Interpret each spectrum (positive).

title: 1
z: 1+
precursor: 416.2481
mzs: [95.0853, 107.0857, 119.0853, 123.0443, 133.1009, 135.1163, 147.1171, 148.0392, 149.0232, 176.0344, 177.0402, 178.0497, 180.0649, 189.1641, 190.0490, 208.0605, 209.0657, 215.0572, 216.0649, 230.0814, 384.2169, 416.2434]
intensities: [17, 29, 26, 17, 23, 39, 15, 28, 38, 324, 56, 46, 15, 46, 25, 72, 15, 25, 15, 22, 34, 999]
label: ["C7H11+", "C8H11+", "C9H11+", "C7H7O2+", "C10H13+", "C10H15+", "C11H15+", "C8H6NO2+", "C8H5O3+", "C9H6NO3+", null, "C9H8NO3+", "C9H10NO3+", "C14H21+", "C10H8NO3+", "C10H10NO4+", null, null, "C12H10NO3+", "C13H12NO3+", "C23H30NO4+ (loss of CH4O)", "C24H34NO5+ (precursor)"]
Interpretation: Likely formula C24H33NO5 ([M+H]+, ion C24H34NO5+). It comes off at 341 s.
Possible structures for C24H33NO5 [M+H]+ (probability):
- COC1NC(=O)c2cc(O)c3c(c21)OC1(C3)C(C)CCC2C(C)(C)C(O)CCC21C (in silico) 13%
- COC1NC(=O)c2cc(O)c3c(c21)OC12CCC(O)C(C)(C)C1CCC(C)C2(C)C3 5%
- none of these 82%

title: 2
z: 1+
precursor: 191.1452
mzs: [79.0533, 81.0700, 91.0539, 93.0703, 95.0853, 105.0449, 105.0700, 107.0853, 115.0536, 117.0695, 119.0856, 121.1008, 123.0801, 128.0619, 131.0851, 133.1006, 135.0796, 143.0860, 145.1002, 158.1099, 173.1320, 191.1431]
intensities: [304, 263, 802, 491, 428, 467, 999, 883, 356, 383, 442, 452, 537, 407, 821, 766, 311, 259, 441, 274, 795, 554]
label: ["C6H7+", "C6H9+", "C7H7+", "C7H9+ (loss of C6H10O)", "C7H11+ (loss of C6H8O)", null, "C8H9+ (loss of C5H10O)", "C8H11+ (loss of C5H8O)", null, "C9H9+ (loss of C4H10O)", "C9H11+ (loss of C4H8O)", "C9H13+ (loss of C4H6O)", "C8H11O+ (loss of C5H8)", null, "C10H11+ (loss of C3H8O)", "C10H13+ (loss of C3H6O)", "C9H11O+ (loss of C4H8)", "C11H11+ (loss of C2H8O)", "C11H13+ (loss of C2H6O)", null, "C13H17+ (loss of H2O)", "C13H19O+ (precursor)"]
Interpretation: Composition C13H19O+; not identified further. It comes off at 315 s.

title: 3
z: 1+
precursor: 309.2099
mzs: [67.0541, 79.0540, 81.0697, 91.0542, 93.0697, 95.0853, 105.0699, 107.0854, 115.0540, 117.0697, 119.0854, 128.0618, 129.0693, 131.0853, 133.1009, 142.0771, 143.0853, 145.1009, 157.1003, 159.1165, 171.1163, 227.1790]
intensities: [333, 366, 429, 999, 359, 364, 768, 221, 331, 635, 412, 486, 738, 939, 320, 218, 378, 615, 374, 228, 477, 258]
label: ["C5H7+", "C6H7+", "C6H9+", "C7H7+", "C7H9+", "C7H11+", "C8H9+", "C8H11+", "C9H7+", "C9H9+", "C9H11+", "C10H8+•", "C10H9+", "C10H11+", "C10H13+", "C11H10+•", "C11H11+", "C11H13+", "C12H13+", "C12H15+", null, "C17H23+ (loss of CH6O4)"]
Interpretation: Best ion formula, uncertain: C18H29O4+. It comes off at 353 s.

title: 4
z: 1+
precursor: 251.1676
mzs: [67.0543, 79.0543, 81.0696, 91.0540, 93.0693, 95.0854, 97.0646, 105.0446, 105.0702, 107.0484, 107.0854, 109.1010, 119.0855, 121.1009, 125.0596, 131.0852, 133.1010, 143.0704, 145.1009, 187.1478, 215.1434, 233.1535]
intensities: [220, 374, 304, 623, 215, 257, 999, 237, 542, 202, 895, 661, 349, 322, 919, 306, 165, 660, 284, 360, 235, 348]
label: ["C5H7+", "C6H7+", "C6H9+", "C7H7+", "C7H9+", "C7H11+", "C6H9O+", null, "C8H9+", "C7H7O+", "C8H11+", "C8H13+", "C9H11+", "C9H13+", "C7H9O2+", "C10H11+", "C10H13+", "C7H11O3+", "C11H13+", "C14H19+ (loss of CH2O2 + H2O)", "C15H19O+ (loss of 2 H2O)", "C15H21O2+ (loss of H2O)"]
Interpretation: Composition C15H23O3+; not identified further. It comes off at 245 s.

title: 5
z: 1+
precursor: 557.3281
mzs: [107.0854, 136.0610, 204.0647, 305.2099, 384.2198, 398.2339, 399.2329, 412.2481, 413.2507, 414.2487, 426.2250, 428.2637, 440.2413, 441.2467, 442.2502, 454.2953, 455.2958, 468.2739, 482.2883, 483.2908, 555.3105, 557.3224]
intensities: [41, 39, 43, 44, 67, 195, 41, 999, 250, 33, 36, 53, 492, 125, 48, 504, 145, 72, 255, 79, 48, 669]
label: ["C8H11+", null, "C11H10NO3+", "C19H29O3+", null, "C24H32NO4+", "C28H31O2+", "C25H34NO4+", null, null, null, "C22H38NO7+", "C26H34NO5+", null, null, "C28H40NO4+", null, "C28H38NO5+ (loss of C3H7NO2)", "C29H40NO5+ (loss of C2H5NO2)", null, null, "C31H45N2O7+ (precursor)"]
Interpretation: Likely formula C31H44N2O7 ([M+H]+, ion C31H45N2O7+). Likely class: Carboxylic acids and derivatives. It comes off at 387 s.

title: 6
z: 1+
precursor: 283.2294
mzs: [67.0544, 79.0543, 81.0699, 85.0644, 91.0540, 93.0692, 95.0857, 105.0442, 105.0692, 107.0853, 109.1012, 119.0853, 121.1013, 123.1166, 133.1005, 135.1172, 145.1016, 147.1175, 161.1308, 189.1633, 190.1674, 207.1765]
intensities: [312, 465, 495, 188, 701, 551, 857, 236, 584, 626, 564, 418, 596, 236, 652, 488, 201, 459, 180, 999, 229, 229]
label: [null, "C6H7+", "C6H9+", "C5H9O+", "C7H7+", "C7H9+", "C7H11+", null, "C8H9+", "C8H11+", "C8H13+", "C9H11+", "C9H13+", null, "C10H13+", "C10H15+", "C11H13+", "C11H15+", null, "C14H21+ (loss of C3H10O3)", null, null]
Interpretation: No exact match. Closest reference: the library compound, C=CCCCCCCCCCC=CC(O)CC(O)CO ([M+H-H2O]+ 267.2319), shifted by +15.9949 (+O). Ion formula C17H31O3+. The scaffold is a hypothesis. It comes off at 377 s.

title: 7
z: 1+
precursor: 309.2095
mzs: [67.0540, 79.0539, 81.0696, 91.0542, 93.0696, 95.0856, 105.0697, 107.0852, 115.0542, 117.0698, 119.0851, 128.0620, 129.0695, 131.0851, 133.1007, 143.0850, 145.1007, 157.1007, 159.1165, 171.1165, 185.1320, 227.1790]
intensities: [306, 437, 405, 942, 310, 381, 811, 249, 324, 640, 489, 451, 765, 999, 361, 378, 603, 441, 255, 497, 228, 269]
label: ["C5H7+", "C6H7+", "C6H9+", "C7H7+", "C7H9+", "C7H11+", "C8H9+", "C8H11+", "C9H7+", "C9H9+", "C9H11+", "C10H8+•", "C10H9+", "C10H11+", "C10H13+", "C11H11+", "C11H13+", "C12H13+", "C12H15+", null, null, "C17H23+ (loss of CH6O4)"]
Interpretation: Best ion formula, uncertain: C18H29O4+. It comes off at 350 s.

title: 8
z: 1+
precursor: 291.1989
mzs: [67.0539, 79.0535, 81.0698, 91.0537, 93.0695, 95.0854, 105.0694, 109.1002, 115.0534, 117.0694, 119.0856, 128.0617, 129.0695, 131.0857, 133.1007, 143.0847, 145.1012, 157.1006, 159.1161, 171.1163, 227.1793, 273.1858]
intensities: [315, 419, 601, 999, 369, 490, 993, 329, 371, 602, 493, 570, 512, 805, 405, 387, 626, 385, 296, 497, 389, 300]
label: ["C5H7+", "C6H7+", "C6H9+", "C7H7+", "C7H9+", "C7H11+", "C8H9+", "C8H13+", "C9H7+", "C9H9+", "C9H11+", "C10H8+•", "C10H9+", "C10H11+", "C10H13+", "C11H11+", "C11H13+", "C12H13+", "C12H15+", "C13H15+", "C17H23+ (loss of CH2O2 + H2O)", "C18H25O2+ (loss of H2O)"]
Interpretation: Composition C18H27O3+; not identified further. It comes off at 354 s.

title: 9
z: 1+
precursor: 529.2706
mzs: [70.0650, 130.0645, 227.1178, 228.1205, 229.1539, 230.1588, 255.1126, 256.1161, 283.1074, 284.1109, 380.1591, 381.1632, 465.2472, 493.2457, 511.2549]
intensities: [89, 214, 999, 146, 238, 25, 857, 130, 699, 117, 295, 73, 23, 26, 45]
label: ["C4H8N+", "C9H8N+", "C14H15N2O+", null, "C11H21N2O3+", null, "C15H15N2O2+", null, "C16H15N2O3+", null, "C21H22N3O4+", null, null, null, "C27H35N4O6+ (loss of H2O)"]
Interpretation: Composition C27H37N4O7+; not identified further. This ion alone may not settle the call. It comes off at 267 s.

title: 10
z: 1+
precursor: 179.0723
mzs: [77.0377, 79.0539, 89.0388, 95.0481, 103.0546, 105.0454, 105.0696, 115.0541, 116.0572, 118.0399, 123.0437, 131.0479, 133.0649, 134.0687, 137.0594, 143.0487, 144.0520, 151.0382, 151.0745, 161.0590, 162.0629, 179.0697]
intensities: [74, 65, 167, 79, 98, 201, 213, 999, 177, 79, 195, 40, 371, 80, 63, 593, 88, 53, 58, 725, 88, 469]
label: [null, null, null, null, null, null, "C8H9+ (loss of C2H2O3)", "C9H7+ (loss of CH2O2 + H2O)", null, null, null, null, "C9H9O+ (loss of CH2O2)", null, "C8H9O2+ (loss of C2H2O)", "C10H7O+ (loss of 2 H2O)", null, "C8H7O3+ (loss of C2H4)", null, "C10H9O2+ (loss of H2O)", null, "C10H11O3+ (precursor)"]
Interpretation: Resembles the [M+H]+ spectrum of Asperochrin F (CC1OC(=O)c2c(ccc(O)c2O)C1O, m/z 211.0601); the precursor differs by -O2. That gives C10H10O3 ([M+H]+). The link is tentative. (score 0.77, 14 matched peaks). It comes off at 290 s.

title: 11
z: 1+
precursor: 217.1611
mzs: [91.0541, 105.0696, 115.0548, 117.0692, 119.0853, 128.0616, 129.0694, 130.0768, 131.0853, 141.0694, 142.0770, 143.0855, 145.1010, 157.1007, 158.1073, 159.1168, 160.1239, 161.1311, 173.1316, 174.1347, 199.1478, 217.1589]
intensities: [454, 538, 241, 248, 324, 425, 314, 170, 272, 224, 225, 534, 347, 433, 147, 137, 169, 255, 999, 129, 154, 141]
label: ["C7H7+", "C8H9+", "C9H7+", "C9H9+", "C9H11+ (loss of C6H10O)", "C10H8+•", "C10H9+ (loss of C5H12O)", "C10H10+•", "C10H11+ (loss of C5H10O)", null, "C11H10+•", "C11H11+ (loss of C4H10O)", "C11H13+ (loss of C4H8O)", "C12H13+ (loss of C3H8O)", null, "C12H15+ (loss of C3H6O)", "C12H16+•", "C12H17+ (loss of C3H4O)", "C13H17+ (loss of C2H4O)", null, "C15H19+ (loss of H2O)", "C15H21O+ (precursor)"]
Interpretation: Composition C15H21O+; not identified further. It comes off at 314 s.

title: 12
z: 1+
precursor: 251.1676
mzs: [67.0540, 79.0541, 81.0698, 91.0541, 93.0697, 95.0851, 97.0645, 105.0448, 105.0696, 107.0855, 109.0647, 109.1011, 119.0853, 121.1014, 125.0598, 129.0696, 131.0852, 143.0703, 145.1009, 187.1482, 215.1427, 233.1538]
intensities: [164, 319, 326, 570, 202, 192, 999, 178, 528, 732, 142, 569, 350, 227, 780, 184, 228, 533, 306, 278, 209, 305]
label: ["C5H7+", "C6H7+", "C6H9+", "C7H7+", "C7H9+", "C7H11+", "C6H9O+", null, "C8H9+", "C8H11+", "C7H9O+", "C8H13+", "C9H11+", "C9H13+", "C7H9O2+", "C10H9+", "C10H11+", "C7H11O3+", "C11H13+", "C14H19+ (loss of CH2O2 + H2O)", "C15H19O+ (loss of 2 H2O)", "C15H21O2+ (loss of H2O)"]
Interpretation: Composition C15H23O3+; not identified further. It comes off at 248 s.

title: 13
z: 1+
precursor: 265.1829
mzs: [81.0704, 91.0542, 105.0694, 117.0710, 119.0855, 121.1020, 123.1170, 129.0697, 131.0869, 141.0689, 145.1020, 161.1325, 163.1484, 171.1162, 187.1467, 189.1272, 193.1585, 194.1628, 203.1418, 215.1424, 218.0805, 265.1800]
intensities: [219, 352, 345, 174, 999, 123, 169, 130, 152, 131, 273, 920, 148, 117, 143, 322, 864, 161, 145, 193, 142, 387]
label: ["C6H9+", "C7H7+", "C8H9+", null, "C9H11+", "C9H13+", "C9H15+", "C10H9+", null, "C11H9+", null, "C12H17+", "C12H19+", "C13H15+ (loss of C3H10O3)", "C14H19+ (loss of C2H6O3)", "C13H17O+ (loss of C3H8O2)", "C13H21O+ (loss of C3H4O2)", null, "C14H19O+ (loss of C2H6O2)", "C15H19O+ (loss of CH6O2)", null, "C16H25O3+ (precursor)"]
Interpretation: Composition C16H25O3+; not identified further. It comes off at 327 s.

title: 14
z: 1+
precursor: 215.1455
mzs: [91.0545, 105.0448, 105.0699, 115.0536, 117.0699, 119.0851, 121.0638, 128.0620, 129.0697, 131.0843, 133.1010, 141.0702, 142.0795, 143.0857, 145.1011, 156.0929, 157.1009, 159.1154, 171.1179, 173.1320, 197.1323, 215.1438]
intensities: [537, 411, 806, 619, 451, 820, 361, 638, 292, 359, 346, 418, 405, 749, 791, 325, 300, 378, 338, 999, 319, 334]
label: ["C7H7+", null, "C8H9+", "C9H7+", "C9H9+ (loss of C6H10O)", "C9H11+ (loss of C6H8O)", "C8H9O+ (loss of C7H10)", "C10H8+•", "C10H9+ (loss of C5H10O)", "C10H11+ (loss of C5H8O)", "C10H13+ (loss of C5H6O)", "C11H9+ (loss of C4H10O)", null, "C11H11+ (loss of C4H8O)", "C11H13+ (loss of C4H6O)", "C12H12+•", "C12H13+ (loss of C3H6O)", "C12H15+ (loss of C3H4O)", null, "C13H17+ (loss of C2H2O)", "C15H17+ (loss of H2O)", "C15H19O+ (precursor)"]
Interpretation: Composition C15H19O+; not identified further. It comes off at 328 s.

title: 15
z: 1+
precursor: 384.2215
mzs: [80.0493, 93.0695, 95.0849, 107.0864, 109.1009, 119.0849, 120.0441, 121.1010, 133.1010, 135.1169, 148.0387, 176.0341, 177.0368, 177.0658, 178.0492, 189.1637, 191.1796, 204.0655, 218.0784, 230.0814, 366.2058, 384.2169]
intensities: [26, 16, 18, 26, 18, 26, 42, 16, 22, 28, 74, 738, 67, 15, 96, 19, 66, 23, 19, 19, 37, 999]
label: [null, null, null, null, null, null, "C7H6NO+", null, null, null, "C8H6NO2+", "C9H6NO3+", null, null, "C9H8NO3+", null, "C14H23+", null, null, null, "C23H28NO3+ (loss of H2O)", "C23H30NO4+ (precursor)"]
Interpretation: Likely formula C23H29NO4 ([M+H]+, ion C23H30NO4+). Likely class: Isoindoles and derivatives. It comes off at 341 s.
Possible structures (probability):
- CC1CCC2C(C)(C)C(O)CCC2(C)C12Cc1c(O)cc3c(c1O2)C=NC3=O as [M+H]+ (in silico) 9%
- Chartarlactam J, CC1CCC2C(C)(C)C(O)C(O)CC2(C)C12Cc1c(O)cc3c(c1O2)CN=C3O as [M+H-H2O]+ 7%
- none of these 84%

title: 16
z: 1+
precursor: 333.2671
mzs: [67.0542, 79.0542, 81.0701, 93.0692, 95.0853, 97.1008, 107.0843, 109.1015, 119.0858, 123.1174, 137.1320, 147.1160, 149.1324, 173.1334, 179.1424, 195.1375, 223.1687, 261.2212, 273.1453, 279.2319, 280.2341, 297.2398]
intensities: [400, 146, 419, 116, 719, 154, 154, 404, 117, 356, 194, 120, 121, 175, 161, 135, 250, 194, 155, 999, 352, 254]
label: ["C5H7+", "C6H7+", "C6H9+", "C7H9+", "C7H11+", "C7H13+", "C8H11+", "C8H13+", "C9H11+", "C9H15+", "C10H17+", "C11H15+", "C11H17+", null, null, null, null, "C18H29O+ (loss of H8O4)", null, "C18H31O2+ (loss of 3 H2O)", null, null]
Interpretation: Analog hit: 13,14-dihydro Prostaglandin F1-alpha | CCCCCC(O)CCC1C(O)CC(O)C1CCCCCCC(=O)O | [M+H]+ | delta -26.0157 | -C2H2. Ion C18H37O5+, neutral C18H36O5. Probably C2H2 fewer; the site is not known. The scaffold is a hypothesis. It comes off at 281 s.

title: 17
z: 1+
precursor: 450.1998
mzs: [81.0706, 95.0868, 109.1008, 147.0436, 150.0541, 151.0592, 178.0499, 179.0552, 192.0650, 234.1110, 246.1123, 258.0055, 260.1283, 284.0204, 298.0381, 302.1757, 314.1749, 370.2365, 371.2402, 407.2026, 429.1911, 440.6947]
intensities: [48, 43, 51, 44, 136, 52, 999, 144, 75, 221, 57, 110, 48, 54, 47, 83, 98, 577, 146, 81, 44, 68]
label: ["C6H9+", null, "C8H13+", "C9H7O2+", "C8H8NO2+", null, "C9H8NO3+", null, "C10H10NO3+", "C13H16NO3+", "C14H16NO3+", "C9H8NO6S+", "C15H18NO3+", "C11H10NO6S+", "C12H12NO6S+", null, "C19H24NO3+", "C23H32NO3+ (loss of SO3)", null, null, null, null]
Interpretation: Likely formula C23H31NO6S ([M+H]+, ion C23H32NO6S+). Likely class: Prenol lipids. It comes off at 388 s.
Possible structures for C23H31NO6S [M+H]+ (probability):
- Chartarutine C, CC(C)=CCCC(C)=CCCC(C)=CCc1c(O)cc2c(c1OS(=O)(=O)O)CNC2=O 11%
- none of these 89%

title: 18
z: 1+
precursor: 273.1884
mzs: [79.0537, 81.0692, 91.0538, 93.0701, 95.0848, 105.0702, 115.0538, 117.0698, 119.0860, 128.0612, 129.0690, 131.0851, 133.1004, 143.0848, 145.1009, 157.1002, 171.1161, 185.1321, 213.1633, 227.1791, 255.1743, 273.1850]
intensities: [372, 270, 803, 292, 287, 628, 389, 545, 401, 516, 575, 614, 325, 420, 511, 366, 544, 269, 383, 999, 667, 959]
label: ["C6H7+", "C6H9+", "C7H7+", "C7H9+", "C7H11+", "C8H9+", "C9H7+", "C9H9+", "C9H11+", "C10H8+•", "C10H9+", "C10H11+", "C10H13+", "C11H11+", "C11H13+", "C12H13+", "C13H15+", "C14H17+ (loss of C4H8O2)", "C16H21+ (loss of C2H4O2)", "C17H23+ (loss of CH2O2)", "C18H23O+ (loss of H2O)", "C18H25O2+ (precursor)"]
Interpretation: Composition C18H25O2+; not identified further. It comes off at 353 s.

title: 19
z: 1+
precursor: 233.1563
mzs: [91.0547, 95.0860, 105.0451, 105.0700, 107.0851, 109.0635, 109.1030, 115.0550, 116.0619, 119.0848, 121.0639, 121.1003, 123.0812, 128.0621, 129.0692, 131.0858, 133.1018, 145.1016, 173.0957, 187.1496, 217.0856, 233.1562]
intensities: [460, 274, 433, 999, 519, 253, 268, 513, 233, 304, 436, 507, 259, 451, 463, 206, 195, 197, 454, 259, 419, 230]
label: ["C7H7+", "C7H11+", null, "C8H9+", "C8H11+", "C7H9O+", null, "C9H7+", "C9H8+•", "C9H11+", "C8H9O+", "C9H13+", "C8H11O+", "C10H8+•", "C10H9+", "C10H11+", "C10H13+", "C11H13+ (loss of C4H8O2)", "C12H13O+ (loss of C3H8O)", null, null, null]
Interpretation: Composition C15H21O2+; not identified further. It comes off at 241 s.

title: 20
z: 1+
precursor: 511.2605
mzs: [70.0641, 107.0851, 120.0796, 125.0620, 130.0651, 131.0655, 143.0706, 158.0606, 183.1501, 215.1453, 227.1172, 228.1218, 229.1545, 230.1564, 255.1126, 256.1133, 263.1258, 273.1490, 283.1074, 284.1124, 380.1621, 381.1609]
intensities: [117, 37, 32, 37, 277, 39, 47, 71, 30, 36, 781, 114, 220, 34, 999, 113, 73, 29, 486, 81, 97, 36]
label: ["C4H8N+", null, null, null, "C9H8N+", null, "C7H11O3+", "C10H8NO+", null, null, "C14H15N2O+", null, "C11H21N2O3+", null, "C15H15N2O2+", null, null, null, "C16H15N2O3+", null, null, null]
Interpretation: Likely formula C27H34N4O6 ([M+H]+, ion C27H35N4O6+). It comes off at 263 s.

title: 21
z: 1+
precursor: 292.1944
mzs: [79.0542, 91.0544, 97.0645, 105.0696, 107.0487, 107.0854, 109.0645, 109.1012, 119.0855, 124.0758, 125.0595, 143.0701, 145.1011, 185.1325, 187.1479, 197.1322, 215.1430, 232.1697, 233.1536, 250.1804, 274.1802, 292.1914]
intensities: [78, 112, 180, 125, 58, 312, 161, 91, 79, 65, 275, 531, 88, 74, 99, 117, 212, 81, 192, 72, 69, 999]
label: ["C6H7+", "C7H7+", "C6H9O+", "C8H9+", "C7H7O+", "C8H11+", "C7H9O+", "C8H13+", "C9H11+", "C7H10NO+", "C7H9O2+", "C7H11O3+", "C11H13+", "C14H17+", "C14H19+", "C15H17+ (loss of C2H9NO3)", "C15H19O+ (loss of C2H7NO2)", "C15H22NO+ (loss of C2H4O2)", "C15H21O2+ (loss of C2H5NO)", "C15H24NO2+ (loss of C2H2O)", "C17H24NO2+ (loss of H2O)", "C17H26NO3+ (precursor)"]
Interpretation: Composition C17H26NO3+; not identified further. It comes off at 248 s.

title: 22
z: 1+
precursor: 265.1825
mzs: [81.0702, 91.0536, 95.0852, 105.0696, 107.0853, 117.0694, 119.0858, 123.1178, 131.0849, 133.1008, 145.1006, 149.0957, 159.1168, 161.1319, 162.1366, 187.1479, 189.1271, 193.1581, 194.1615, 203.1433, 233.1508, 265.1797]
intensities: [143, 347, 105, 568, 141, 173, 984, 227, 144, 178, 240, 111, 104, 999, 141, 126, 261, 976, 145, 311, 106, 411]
label: ["C6H9+", "C7H7+", "C7H11+", "C8H9+", "C8H11+", "C9H9+", "C9H11+", null, "C10H11+", "C10H13+", "C11H13+", "C10H13O+", "C12H15+", "C12H17+", null, "C14H19+ (loss of C2H6O3)", "C13H17O+ (loss of C3H8O2)", "C13H21O+ (loss of C3H4O2)", null, "C14H19O+ (loss of C2H6O2)", null, "C16H25O3+ (precursor)"]
Interpretation: Composition C16H25O3+; not identified further. It comes off at 329 s.

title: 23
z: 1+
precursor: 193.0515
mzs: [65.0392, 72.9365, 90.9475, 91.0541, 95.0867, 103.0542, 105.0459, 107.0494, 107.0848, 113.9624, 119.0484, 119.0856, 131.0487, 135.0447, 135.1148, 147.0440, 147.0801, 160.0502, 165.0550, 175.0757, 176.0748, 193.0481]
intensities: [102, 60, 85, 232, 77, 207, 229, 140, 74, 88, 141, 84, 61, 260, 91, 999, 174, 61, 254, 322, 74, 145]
label: ["C5H5+", null, null, "C7H7+", null, "C8H7+ (loss of C2H2O4)", null, "C7H7O+ (loss of C3H2O3)", null, null, "C8H7O+ (loss of C2H2O3)", null, "C9H7O+ (loss of CH2O3)", "C8H7O2+ (loss of C2H2O2)", null, "C9H7O2+ (loss of CH2O2)", null, null, "C9H9O3+ (loss of CO)", null, null, "C10H9O4+ (precursor)"]
Interpretation: Composition C10H9O4+; not identified further. It comes off at 269 s.

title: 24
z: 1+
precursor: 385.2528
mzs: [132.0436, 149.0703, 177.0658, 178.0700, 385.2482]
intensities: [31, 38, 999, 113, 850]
label: [null, null, "C9H9N2O2+", null, "C23H33N2O3+ (precursor)"]
Interpretation: Likely formula C23H32N2O3 ([M+H]+, ion C23H33N2O3+). Likely class: Isoindoles and derivatives. It comes off at 266 s.
Possible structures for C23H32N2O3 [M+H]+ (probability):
- CC1CCC2C(C)(C)C(O)CCC2(C)C12Cc1c(O)cc3c(c1O2)C(N)=NC3 13%
- CC1CCC2C(C)(C)C(O)CCC2(C)C12Cc1c(O)cc3c(c1O2)CNC3=N 5%
- none of these 82%

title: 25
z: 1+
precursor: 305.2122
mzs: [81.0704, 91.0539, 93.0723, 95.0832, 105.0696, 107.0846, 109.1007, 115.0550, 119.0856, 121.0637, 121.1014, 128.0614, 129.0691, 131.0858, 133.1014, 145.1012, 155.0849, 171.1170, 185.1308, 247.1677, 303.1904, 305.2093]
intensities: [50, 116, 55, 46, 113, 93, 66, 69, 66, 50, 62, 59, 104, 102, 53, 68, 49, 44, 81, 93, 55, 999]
label: ["C6H9+", "C7H7+", null, null, "C8H9+", "C8H11+", "C8H13+", "C9H7+", "C9H11+", "C8H9O+", "C9H13+", null, "C10H9+", "C10H11+", "C10H13+", "C11H13+", null, null, null, null, null, "C17H30NaO3+ (precursor)"]
Interpretation: Composition C17H30NaO3+; not identified further. This ion alone may not settle the call. It comes off at 376 s.

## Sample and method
Organism: Stachybotrys
MS platform: Xevo G2 Q-Tof
Treatment: alanine
Title: Stachybotrys at
Accession: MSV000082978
